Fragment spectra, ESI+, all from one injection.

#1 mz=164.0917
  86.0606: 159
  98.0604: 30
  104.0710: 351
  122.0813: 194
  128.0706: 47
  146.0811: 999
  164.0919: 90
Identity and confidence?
Likely formula C6H13NO4 ([M+H]+, ion C6H14NO4+). RT = 0.7 min.
Possible structures for C6H13NO4 [M+H]+ (probability): 3-(2,3-dihydroxypropylamino)propanoic acid, O=C(O)CCNCC(O)CO, p=0.14; [bis(2-hydroxyethyl)amino] acetate, CC(=O)ON(CCO)CCO, p=0.08; something else, p=0.78
Peaks: m/z 164.0919 precursor; m/z 146.0811 C6H12NO3+ (H2O lost); m/z 128.0706 C6H10NO2+ (2 H2O lost); m/z 122.0813 C4H12NO3+ (C2H2O lost); m/z 104.0710 C4H10NO2+ (C2H4O2 lost); m/z 86.0606 C4H8NO+ (C2H6O3 lost)

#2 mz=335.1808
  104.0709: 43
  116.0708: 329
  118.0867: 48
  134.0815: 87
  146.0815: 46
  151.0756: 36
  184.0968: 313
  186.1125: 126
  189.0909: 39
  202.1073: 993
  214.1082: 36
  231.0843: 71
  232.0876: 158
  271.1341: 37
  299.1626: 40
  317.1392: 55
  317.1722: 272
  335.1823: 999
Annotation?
Best ion formula, uncertain: C14H27N2O7+. RT = 0.9 min.
Peaks: m/z 335.1823 precursor; m/z 317.1722 C14H25N2O6+ (H2O lost); m/z 202.1073 C9H16NO4+ (C5H11NO3 lost); m/z 186.1125 C9H16NO3+ (C5H11NO4 lost); m/z 184.0968 C9H14NO3+ (C5H13NO4 lost); m/z 146.0815 C6H12NO3+ (C8H15NO4 lost); m/z 134.0815 C5H12NO3+; m/z 118.0867 C5H12NO2+; m/z 116.0708 C5H10NO2+; m/z 104.0709 C4H10NO2+

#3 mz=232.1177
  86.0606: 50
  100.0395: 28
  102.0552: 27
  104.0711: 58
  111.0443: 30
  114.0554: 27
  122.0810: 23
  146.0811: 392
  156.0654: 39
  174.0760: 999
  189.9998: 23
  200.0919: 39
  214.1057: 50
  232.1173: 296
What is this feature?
Likely formula C10H17NO5 ([M+H]+, ion C10H18NO5+). RT = 1.4 min.
Possible structures for C10H17NO5 [M+H]+ (probability): CC(=O)CC(C)NC(CCC(=O)O)C(=O)O (in silico), p=0.21; something else, p=0.79
Peaks: m/z 232.1173 precursor; m/z 174.0760 C7H12NO4+ (C3H6O lost); m/z 146.0811 C6H12NO3+ (C4H6O2 lost); m/z 104.0711 C4H10NO2+ (C6H8O3 lost); m/z 86.0606 C4H8NO+ (C6H10O4 lost)

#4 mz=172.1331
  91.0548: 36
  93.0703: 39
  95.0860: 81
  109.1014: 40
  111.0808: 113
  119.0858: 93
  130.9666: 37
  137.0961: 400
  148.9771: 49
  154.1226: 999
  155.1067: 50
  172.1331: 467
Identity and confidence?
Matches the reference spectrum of gabapentin. Formula C9H17NO2, ion [M+H]+, structure NCC1(CC(=O)O)CCCCC1. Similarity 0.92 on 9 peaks. RT = 2.6 min.
Peaks: m/z 172.1331 precursor; m/z 155.1067 C9H15O2+ (NH3 lost); m/z 154.1226 C9H16NO+ (H2O lost); m/z 137.0961 C9H13O+ (H2O + NH3 lost); m/z 119.0858 C9H11+ (2 H2O + NH3 lost); m/z 109.1014 C8H13+ (CH5NO2 lost); m/z 95.0860 C7H11+ (C2H7NO2 lost); m/z 93.0703 C7H9+ (C2H9NO2 lost); m/z 91.0548 C7H7+ (C2H11NO2 lost)

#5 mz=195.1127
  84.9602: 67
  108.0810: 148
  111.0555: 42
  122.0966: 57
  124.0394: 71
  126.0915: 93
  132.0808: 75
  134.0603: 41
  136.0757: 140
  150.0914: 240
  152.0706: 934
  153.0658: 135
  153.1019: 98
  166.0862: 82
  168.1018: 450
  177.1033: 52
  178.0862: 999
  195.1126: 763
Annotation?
Ion formula C10H15N2O2+; adduct and structure open. RT = 0.8 min.
Peaks: m/z 195.1126 precursor; m/z 178.0862 C10H12NO2+ (NH3 lost); m/z 177.1033 C10H13N2O+ (H2O lost); m/z 168.1018 C9H14NO2+ (HCN lost); m/z 166.0862 C9H12NO2+ (CH3N lost); m/z 153.1019 C8H13N2O+ (C2H2O lost); m/z 153.0658 C7H9N2O2+ (C3H6 lost); m/z 152.0706 C8H10NO2+ (C2H5N lost); m/z 150.0914 C9H12NO+ (CH3NO lost); m/z 136.0757 C8H10NO+ (C2H5NO lost); m/z 134.0603 C8H8NO+ (C2H7NO lost); m/z 132.0808 C9H10N+ (CH5NO2 lost); m/z 126.0915 C7H12NO+ (C3H3NO lost); m/z 124.0394 C6H6NO2+ (C4H9N lost); m/z 122.0966 C8H12N+ (C2H3NO2 lost); m/z 111.0555 C5H7N2O+ (C5H8O lost); m/z 108.0810 C7H10N+ (C3H5NO2 lost)

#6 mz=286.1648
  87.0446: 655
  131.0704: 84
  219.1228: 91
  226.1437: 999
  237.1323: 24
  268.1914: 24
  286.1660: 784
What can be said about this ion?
Best ion formula, uncertain: C14H24NO5+. RT = 2.6 min.
Peaks: m/z 286.1660 precursor; m/z 226.1437 C12H20NO3+ (C2H4O2 lost); m/z 219.1228 C10H19O5+ (C4H5N lost); m/z 131.0704 C6H11O3+ (C8H13NO2 lost); m/z 87.0446 C4H7O2+ (C10H17NO3 lost)

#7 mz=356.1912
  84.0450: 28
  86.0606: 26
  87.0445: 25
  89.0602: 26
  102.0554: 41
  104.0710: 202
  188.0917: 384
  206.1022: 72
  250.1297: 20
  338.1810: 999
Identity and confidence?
Best ion formula, uncertain: C14H30NO9+. This ion alone may not settle the call. RT = 2.4 min.
Peaks: m/z 338.1810 C14H28NO8+ (H2O lost); m/z 206.1022 C8H16NO5+ (C6H14O4 lost); m/z 188.0917 C8H14NO4+ (C6H16O5 lost); m/z 104.0710 C4H10NO2+; m/z 102.0554 C4H8NO2+

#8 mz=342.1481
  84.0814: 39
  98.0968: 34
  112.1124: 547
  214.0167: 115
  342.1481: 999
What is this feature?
Best structure, with high confidence: Sulpiride, CCN1CCCC1CNC(=O)c1cc(S(N)(=O)=O)ccc1OC (C15H23N3O4S, [M+H]+). Likely class: Benzene and substituted derivatives. RT = 2.5 min.
Possible structures for C15H23N3O4S [M+H]+ (probability): Sulpiride, CCN1CCCC1CNC(=O)c1cc(S(N)(=O)=O)ccc1OC, p=0.97; something else, p=0.03
Peaks: m/z 342.1481 precursor; m/z 214.0167 C8H8NO4S+ (piece *C(=O)c1cc(S(N)(=O)=O)ccc1OC); m/z 112.1124 C7H14N+ (piece *CC1CCCN1CC); m/z 98.0968 C6H12N+ (piece *C1CCCN1CC); m/z 84.0814 C5H10N+

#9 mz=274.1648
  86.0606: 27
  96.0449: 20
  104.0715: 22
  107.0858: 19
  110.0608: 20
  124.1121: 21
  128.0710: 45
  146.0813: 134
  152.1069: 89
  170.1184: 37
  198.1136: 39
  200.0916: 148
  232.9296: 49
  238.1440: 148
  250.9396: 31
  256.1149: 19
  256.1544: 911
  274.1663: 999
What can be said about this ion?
Likely formula C13H23NO5 ([M+H]+, ion C13H24NO5+). RT = 2.8 min.
Peaks: m/z 274.1663 precursor; m/z 256.1544 C13H22NO4+ (H2O lost); m/z 238.1440 C13H20NO3+ (2 H2O lost); m/z 200.0916 C9H14NO4+ (C4H10O lost); m/z 198.1136 C10H16NO3+ (C3H8O2 lost); m/z 170.1184 C9H16NO2+ (C4H8O3 lost); m/z 152.1069 C9H14NO+ (C4H10O4 lost); m/z 146.0813 C6H12NO3+ (C7H12O2 lost); m/z 128.0710 C6H10NO2+ (C7H14O3 lost)

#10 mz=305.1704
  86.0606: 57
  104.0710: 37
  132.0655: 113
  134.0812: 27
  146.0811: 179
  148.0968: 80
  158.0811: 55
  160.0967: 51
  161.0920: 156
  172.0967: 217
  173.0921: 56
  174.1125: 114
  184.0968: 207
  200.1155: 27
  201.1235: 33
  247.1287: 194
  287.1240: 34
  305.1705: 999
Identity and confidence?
Best ion formula, uncertain: C13H25N2O6+. RT = 0.8 min.
Peaks: m/z 305.1705 precursor; m/z 247.1287 C10H19N2O5+ (C3H6O lost); m/z 201.1235 C9H17N2O3+ (C4H8O3 lost); m/z 184.0968 C9H14NO3+ (C4H11NO3 lost); m/z 174.1125 C8H16NO3+ (C5H9NO3 lost); m/z 173.0921 C7H13N2O3+ (C6H12O3 lost); m/z 172.0967 C8H14NO3+ (C5H11NO3 lost); m/z 161.0920 C6H13N2O3+ (C7H12O3 lost); m/z 160.0967 C7H14NO3+ (C6H11NO3 lost); m/z 158.0811 C7H12NO3+ (C6H13NO3 lost); m/z 148.0968 C6H14NO3+ (C7H11NO3 lost); m/z 146.0811 C6H12NO3+ (C7H13NO3 lost); m/z 134.0812 C5H12NO3+ (C8H13NO3 lost); m/z 132.0655 C5H10NO3+ (C8H15NO3 lost); m/z 104.0710 C4H10NO2+; m/z 86.0606 C4H8NO+

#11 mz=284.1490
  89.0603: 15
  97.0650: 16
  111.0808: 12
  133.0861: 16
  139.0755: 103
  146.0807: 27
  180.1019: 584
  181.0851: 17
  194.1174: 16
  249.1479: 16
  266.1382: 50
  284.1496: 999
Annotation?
Ion formula C14H22NO5+; adduct and structure open. RT = 2.7 min.
Peaks: m/z 284.1496 precursor; m/z 180.1019 C10H14NO2+ (C4H8O3 lost); m/z 146.0807 C6H12NO3+ (C8H10O2 lost); m/z 139.0755 C8H11O2+ (C6H11NO3 lost)

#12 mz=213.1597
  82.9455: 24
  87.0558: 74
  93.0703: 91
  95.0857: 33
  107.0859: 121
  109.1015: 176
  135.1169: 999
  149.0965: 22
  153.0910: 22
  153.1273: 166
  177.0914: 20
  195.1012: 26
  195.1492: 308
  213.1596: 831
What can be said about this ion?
Ion formula C11H21N2O2+; adduct and structure open. RT = 2.8 min.
Peaks: m/z 213.1596 precursor; m/z 195.1492 C11H19N2O+ (H2O lost); m/z 153.1273 C10H17O+ (CH4N2O lost); m/z 135.1169 C10H15+ (CH6N2O2 lost); m/z 109.1015 C8H13+ (C3H8N2O2 lost); m/z 107.0859 C8H11+ (C3H10N2O2 lost); m/z 93.0703 C7H9+ (C4H12N2O2 lost); m/z 87.0558 C3H7N2O+ (C8H14O lost)

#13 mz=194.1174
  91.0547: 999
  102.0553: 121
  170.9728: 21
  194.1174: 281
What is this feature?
Ion formula C11H16NO2+; adduct and structure open. RT = 1.9 min.
Peaks: m/z 194.1174 precursor; m/z 102.0553 C4H8NO2+ (C7H8 lost); m/z 91.0547 C7H7+ (C4H9NO2 lost)

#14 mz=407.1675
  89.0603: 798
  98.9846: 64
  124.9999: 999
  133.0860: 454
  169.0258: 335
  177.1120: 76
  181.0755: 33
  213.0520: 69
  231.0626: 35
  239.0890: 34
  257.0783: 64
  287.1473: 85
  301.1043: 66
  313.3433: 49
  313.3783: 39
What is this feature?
Likely formula C14H31O11P ([M+H]+, ion C14H32O11P+). RT = 2.5 min.
Possible structures for C14H31O11P [M+H]+ (probability): O=P(O)(O)OCCOCCOCCOCCOCCOCCOCCO (in silico), p=0.20; something else, p=0.80
Peaks: m/z 257.0783 C8H18O7P+ (C6H14O4 lost); m/z 213.0520 C6H14O6P+ (C8H18O5 lost); m/z 177.1120 C8H17O4+; m/z 169.0258 C4H10O5P+; m/z 124.9999 C2H6O4P+; m/z 98.9846 H4O4P+; m/z 89.0603 C4H9O2+

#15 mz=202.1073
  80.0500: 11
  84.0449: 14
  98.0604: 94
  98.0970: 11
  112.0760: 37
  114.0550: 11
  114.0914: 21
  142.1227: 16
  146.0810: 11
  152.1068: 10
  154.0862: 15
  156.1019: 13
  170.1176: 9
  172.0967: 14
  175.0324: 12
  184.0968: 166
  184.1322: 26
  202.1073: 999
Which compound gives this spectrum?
Ion formula C9H16NO4+; adduct and structure open. RT = 1.0 min.
Peaks: m/z 202.1073 precursor; m/z 184.0968 C9H14NO3+ (H2O lost); m/z 172.0967 C8H14NO3+ (CH2O lost); m/z 156.1019 C8H14NO2+ (CH2O2 lost); m/z 154.0862 C8H12NO2+ (CH4O2 lost); m/z 146.0810 C6H12NO3+ (C3H4O lost); m/z 114.0914 C6H12NO+ (C3H4O3 lost); m/z 114.0550 C5H8NO2+ (C4H8O2 lost); m/z 112.0760 C6H10NO+ (C3H6O3 lost); m/z 98.0970 C6H12N+ (C3H4O4 lost); m/z 98.0604 C5H8NO+ (C4H8O3 lost); m/z 84.0449 C4H6NO+ (C5H10O3 lost); m/z 80.0500 C5H6N+ (C4H10O4 lost)

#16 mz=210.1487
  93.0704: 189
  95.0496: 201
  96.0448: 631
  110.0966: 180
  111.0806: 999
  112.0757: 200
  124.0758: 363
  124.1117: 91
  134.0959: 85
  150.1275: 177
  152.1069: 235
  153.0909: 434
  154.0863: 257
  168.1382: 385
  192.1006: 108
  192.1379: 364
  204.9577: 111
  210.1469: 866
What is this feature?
Ion formula C12H20NO2+; adduct and structure open. RT = 1.1 min.
Peaks: m/z 210.1469 precursor; m/z 192.1379 C12H18NO+ (H2O lost); m/z 168.1382 C10H18NO+ (C2H2O lost); m/z 154.0863 C8H12NO2+ (C4H8 lost); m/z 153.0909 C9H13O2+ (C3H7N lost); m/z 152.1069 C9H14NO+ (C3H6O lost); m/z 150.1275 C10H16N+ (C2H4O2 lost); m/z 134.0959 C9H12N+ (C3H8O2 lost); m/z 124.1117 C8H14N+ (C4H6O2 lost); m/z 124.0758 C7H10NO+ (C5H10O lost); m/z 112.0757 C6H10NO+ (C6H10O lost); m/z 111.0806 C7H11O+ (C5H9NO lost); m/z 110.0966 C7H12N+ (C5H8O2 lost); m/z 96.0448 C5H6NO+ (C7H14O lost); m/z 95.0496 C6H7O+ (C6H13NO lost); m/z 93.0704 C7H9+ (C5H11NO2 lost)

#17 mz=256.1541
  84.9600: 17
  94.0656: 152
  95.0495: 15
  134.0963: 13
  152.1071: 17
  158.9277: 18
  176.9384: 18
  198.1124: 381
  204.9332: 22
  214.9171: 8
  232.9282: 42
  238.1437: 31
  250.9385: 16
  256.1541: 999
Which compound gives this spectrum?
Ion formula C13H22NO4+; adduct and structure open. RT = 2.7 min.
Peaks: m/z 256.1541 precursor; m/z 238.1437 C13H20NO3+ (H2O lost); m/z 198.1124 C10H16NO3+ (C3H6O lost); m/z 152.1071 C9H14NO+ (C4H8O3 lost); m/z 94.0656 C6H8N+ (C7H14O4 lost)

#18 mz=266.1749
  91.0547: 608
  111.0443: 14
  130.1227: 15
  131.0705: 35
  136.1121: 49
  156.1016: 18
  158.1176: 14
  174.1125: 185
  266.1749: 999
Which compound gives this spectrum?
Ion formula C15H24NO3+; adduct and structure open. RT = 2.5 min.
Peaks: m/z 266.1749 precursor; m/z 174.1125 C8H16NO3+ (C7H8 lost); m/z 136.1121 C9H14N+ (C6H10O3 lost); m/z 131.0705 C6H11O3+ (C9H13N lost); m/z 91.0547 C7H7+ (C8H17NO3 lost)

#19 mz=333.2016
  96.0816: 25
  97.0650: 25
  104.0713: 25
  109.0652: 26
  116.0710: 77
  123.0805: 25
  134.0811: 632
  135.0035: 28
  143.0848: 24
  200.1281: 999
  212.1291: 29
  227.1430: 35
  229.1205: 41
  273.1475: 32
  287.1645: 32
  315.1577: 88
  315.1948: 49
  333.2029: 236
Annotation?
Likely formula C15H28N2O6 ([M+H]+, ion C15H29N2O6+). RT = 0.8 min.
Peaks: m/z 333.2029 precursor; m/z 200.1281 C10H18NO3+ (C5H11NO3 lost); m/z 134.0811 C5H12NO3+ (C10H17NO3 lost); m/z 116.0710 C5H10NO2+

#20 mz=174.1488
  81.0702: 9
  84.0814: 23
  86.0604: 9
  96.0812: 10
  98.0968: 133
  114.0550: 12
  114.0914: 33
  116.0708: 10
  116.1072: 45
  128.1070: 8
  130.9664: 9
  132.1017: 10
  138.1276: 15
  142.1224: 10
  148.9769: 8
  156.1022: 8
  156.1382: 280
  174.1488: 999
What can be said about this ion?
Ion formula C9H20NO2+; adduct and structure open. RT = 0.8 min.
Peaks: m/z 174.1488 precursor; m/z 156.1382 C9H18NO+ (H2O lost); m/z 138.1276 C9H16N+ (2 H2O lost); m/z 116.1072 C6H14NO+ (C3H6O lost); m/z 114.0914 C6H12NO+ (C3H8O lost); m/z 98.0968 C6H12N+ (C3H8O2 lost); m/z 84.0814 C5H10N+ (C4H10O2 lost)

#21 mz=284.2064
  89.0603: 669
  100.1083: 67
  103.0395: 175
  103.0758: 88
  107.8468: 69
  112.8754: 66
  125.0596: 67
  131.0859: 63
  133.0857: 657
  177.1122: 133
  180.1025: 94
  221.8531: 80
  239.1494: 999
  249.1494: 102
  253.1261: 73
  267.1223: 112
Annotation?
Likely formula C12H26O6 ([M+NH4]+, ion C12H30NO6+). Likely class: Organooxygen compounds. RT = 2.5 min.
Possible structures for C12H26O6 [M+NH4]+ (probability): 3,6,9,12,15-Pentaoxaheptadecan-1-ol, CCOCCOCCOCCOCCOCCO, p=0.43; something else, p=0.57
Peaks: m/z 239.1494 C10H23O6+ (C2H7N lost); m/z 131.0859 C10H11+ (C2H19NO6 lost); m/z 125.0596 C7H9O2+ (C5H21NO4 lost); m/z 103.0758 C5H11O2+ (C7H19NO4 lost); m/z 103.0395 C4H7O3+ (C8H23NO3 lost); m/z 89.0603 C4H9O2+ (C8H21NO4 lost)

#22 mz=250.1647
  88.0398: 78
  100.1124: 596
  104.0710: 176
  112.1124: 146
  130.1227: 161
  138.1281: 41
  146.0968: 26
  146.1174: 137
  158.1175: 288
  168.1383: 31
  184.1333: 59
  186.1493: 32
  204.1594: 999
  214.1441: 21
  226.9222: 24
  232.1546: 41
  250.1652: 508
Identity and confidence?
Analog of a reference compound (CC(C)CC(NCC(O)C(O)CO)C(=O)O); mass difference +14.0157, +CH2. Formula C11H23NO5, [M+H]+. The link is tentative. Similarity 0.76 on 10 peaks. RT = 2.0 min.
Peaks: m/z 250.1652 precursor; m/z 232.1546 C11H22NO4+ (H2O lost); m/z 214.1441 C11H20NO3+ (2 H2O lost); m/z 204.1594 C10H22NO3+ (CH2O2 lost); m/z 186.1493 C10H20NO2+ (CH2O2 + H2O lost); m/z 168.1383 C10H18NO+ (CH6O4 lost); m/z 158.1175 C8H16NO2+ (C3H8O3 lost); m/z 146.1174 C7H16NO2+ (C4H8O3 lost); m/z 112.1124 C7H14N+ (C4H10O5 lost); m/z 104.0710 C4H10NO2+ (C7H14O3 lost); m/z 100.1124 C6H14N+ (C5H10O5 lost); m/z 88.0398 C3H6NO2+ (C8H18O3 lost)

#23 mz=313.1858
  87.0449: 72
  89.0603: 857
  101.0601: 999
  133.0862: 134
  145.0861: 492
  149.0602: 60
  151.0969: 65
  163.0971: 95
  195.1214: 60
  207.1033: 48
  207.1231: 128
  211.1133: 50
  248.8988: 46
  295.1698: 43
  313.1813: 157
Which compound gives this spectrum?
Likely formula C13H28O8 ([M+H]+, ion C13H29O8+). Likely class: Glycerolipids. RT = 2.6 min.
Peaks: m/z 207.1231 C9H19O5+ (C4H10O3 lost); m/z 163.0971 C7H15O4+ (C6H14O4 lost); m/z 151.0969 C6H15O4+ (C7H14O4 lost); m/z 149.0602 C9H9O2+ (C4H20O6 lost); m/z 145.0861 C7H13O3+ (C6H16O5 lost); m/z 101.0601 C5H9O2+; m/z 89.0603 C4H9O2+; m/z 87.0449 C4H7O2+

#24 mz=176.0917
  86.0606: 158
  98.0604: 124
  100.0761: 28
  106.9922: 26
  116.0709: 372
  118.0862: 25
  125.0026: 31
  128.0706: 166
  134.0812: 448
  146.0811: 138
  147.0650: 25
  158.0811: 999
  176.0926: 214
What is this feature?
Likely formula C7H13NO4 ([M+H]+, ion C7H14NO4+). RT = 0.9 min.
Possible structures for C7H13NO4 [M+H]+ (probability): CC(=O)NC1COC(CO)C1O, p=0.20; CC(=O)N1CC(O)C(O)C1CO, p=0.16; something else, p=0.64
Peaks: m/z 176.0926 precursor; m/z 158.0811 C7H12NO3+ (H2O lost); m/z 146.0811 C6H12NO3+ (CH2O lost); m/z 134.0812 C5H12NO3+ (C2H2O lost); m/z 128.0706 C6H10NO2+ (CH4O2 lost); m/z 116.0709 C5H10NO2+ (C2H4O2 lost); m/z 98.0604 C5H8NO+ (C2H6O3 lost); m/z 86.0606 C4H8NO+ (C3H6O3 lost)

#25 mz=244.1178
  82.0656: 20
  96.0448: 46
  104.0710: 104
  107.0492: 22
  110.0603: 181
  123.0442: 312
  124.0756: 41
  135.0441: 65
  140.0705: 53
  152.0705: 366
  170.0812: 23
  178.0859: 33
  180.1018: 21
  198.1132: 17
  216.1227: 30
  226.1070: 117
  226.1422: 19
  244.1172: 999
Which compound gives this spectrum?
Likely formula C11H17NO5 ([M+H]+, ion C11H18NO5+). RT = 1.0 min.
Peaks: m/z 244.1172 precursor; m/z 226.1070 C11H16NO4+ (H2O lost); m/z 216.1227 C10H18NO4+ (CO lost); m/z 198.1132 C10H16NO3+ (CH2O2 lost); m/z 180.1018 C10H14NO2+ (CH2O2 + H2O lost); m/z 178.0859 C10H12NO2+ (CH6O3 lost); m/z 170.0812 C8H12NO3+ (C3H6O2 lost); m/z 152.0705 C8H10NO2+ (C3H8O3 lost); m/z 140.0705 C7H10NO2+ (C4H8O3 lost); m/z 135.0441 C8H7O2+ (C3H11NO3 lost); m/z 124.0756 C7H10NO+ (C4H8O4 lost); m/z 123.0442 C7H7O2+ (C4H11NO3 lost); m/z 110.0603 C6H8NO+ (C5H10O4 lost); m/z 107.0492 C7H7O+ (C4H11NO4 lost); m/z 104.0710 C4H10NO2+ (C7H8O3 lost); m/z 96.0448 C5H6NO+ (C6H12O4 lost); m/z 82.0656 C5H8N+ (C6H10O5 lost)

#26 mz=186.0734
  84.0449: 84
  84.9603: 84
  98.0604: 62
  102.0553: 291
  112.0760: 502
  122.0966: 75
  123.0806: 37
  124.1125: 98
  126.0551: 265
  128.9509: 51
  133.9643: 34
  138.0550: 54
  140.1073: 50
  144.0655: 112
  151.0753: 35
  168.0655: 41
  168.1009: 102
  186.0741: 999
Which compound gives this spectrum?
Ion formula C6H13NNaO4+; adduct and structure open. This ion alone may not settle the call. RT = 0.7 min.
Peaks: m/z 186.0741 precursor; m/z 144.0655 C6H10NO3+ (H3NaO lost); m/z 126.0551 C6H8NO2+ (H5NaO2 lost); m/z 112.0760 C6H10NO+ (H3NaO3 lost); m/z 102.0553 C4H8NO2+ (C2H5NaO2 lost); m/z 98.0604 C5H8NO+ (CH5NaO3 lost); m/z 84.0449 C4H6NO+ (C2H7NaO3 lost)

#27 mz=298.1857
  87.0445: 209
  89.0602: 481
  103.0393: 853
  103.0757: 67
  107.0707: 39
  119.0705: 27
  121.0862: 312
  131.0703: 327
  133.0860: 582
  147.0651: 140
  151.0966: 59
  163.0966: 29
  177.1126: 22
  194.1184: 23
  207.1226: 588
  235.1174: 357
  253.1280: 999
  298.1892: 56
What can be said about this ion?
Likely formula C12H24O7 ([M+NH4]+, ion C12H28NO7+). Likely class: Carboxylic acids and derivatives. RT = 2.4 min.
Possible structures for C12H24O7 [M+NH4]+ (probability): CCOC(=O)COCCOCCOCCOCCO, p=0.48; something else, p=0.52
Peaks: m/z 298.1892 precursor; m/z 253.1280 C10H21O7+ (C2H7N lost); m/z 235.1174 C10H19O6+ (C2H9NO lost); m/z 207.1226 C9H19O5+ (C3H9NO2 lost); m/z 151.0966 C6H15O4+ (C6H13NO3 lost); m/z 147.0651 C6H11O4+ (C6H17NO3 lost); m/z 131.0703 C6H11O3+ (C6H17NO4 lost); m/z 121.0862 C5H13O3+ (C7H15NO4 lost); m/z 103.0757 C5H11O2+ (C7H17NO5 lost); m/z 103.0393 C4H7O3+ (C8H21NO4 lost); m/z 89.0602 C4H9O2+; m/z 87.0445 C4H7O2+

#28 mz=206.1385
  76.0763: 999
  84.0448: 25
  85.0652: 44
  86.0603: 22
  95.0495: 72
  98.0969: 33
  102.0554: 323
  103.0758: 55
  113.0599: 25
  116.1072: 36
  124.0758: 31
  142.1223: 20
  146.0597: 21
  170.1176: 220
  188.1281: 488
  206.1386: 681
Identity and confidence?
Level 2: Dexpanthenol | C9H19NO4 | [M+H]+ | C(CCO)NC(=O)C(O)C(C)(C)CO. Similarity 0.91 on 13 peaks. RT = 1.6 min.
Peaks: m/z 206.1386 precursor; m/z 188.1281 C9H18NO3+ (H2O lost); m/z 170.1176 C9H16NO2+ (2 H2O lost); m/z 142.1223 C8H16NO+ (CH2O2 + H2O lost); m/z 124.0758 C7H10NO+ (C2H10O3 lost); m/z 113.0599 C6H9O2+ (C3H11NO2 lost); m/z 103.0758 C5H11O2+ (piece *C(O)C(C)(C)CO); m/z 102.0554 C4H8NO2+ (piece *C(=O)NCCCO); m/z 95.0495 C6H7O+ (C3H13NO3 lost); m/z 86.0603 C4H8NO+ (C5H12O3 lost); m/z 85.0652 C5H9O+ (C4H11NO3 lost); m/z 84.0448 C4H6NO+ (C5H14O3 lost); m/z 76.0763 C3H10NO+ (C6H10O3 lost)

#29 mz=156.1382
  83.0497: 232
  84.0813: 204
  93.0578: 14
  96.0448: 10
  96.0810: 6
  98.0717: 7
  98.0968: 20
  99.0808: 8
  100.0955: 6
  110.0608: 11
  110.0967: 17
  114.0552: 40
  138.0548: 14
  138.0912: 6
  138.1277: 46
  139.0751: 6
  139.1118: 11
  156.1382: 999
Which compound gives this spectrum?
Ion formula C9H18NO+; adduct and structure open. RT = 0.9 min.
Peaks: m/z 156.1382 precursor; m/z 139.1118 C9H15O+ (NH3 lost); m/z 138.1277 C9H16N+ (H2O lost); m/z 110.0967 C7H12N+ (C2H6O lost); m/z 98.0968 C6H12N+ (C3H6O lost); m/z 84.0813 C5H10N+ (C4H8O lost); m/z 83.0497 C5H7O+ (C4H11N lost)

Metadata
Source given for the study: environmental samples
MS platform: Q Exactive
Preparation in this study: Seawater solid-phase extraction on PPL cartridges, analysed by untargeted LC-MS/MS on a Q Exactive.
Material: coastal sea water DOM
Extract: PPL solid-phase extraction
Project: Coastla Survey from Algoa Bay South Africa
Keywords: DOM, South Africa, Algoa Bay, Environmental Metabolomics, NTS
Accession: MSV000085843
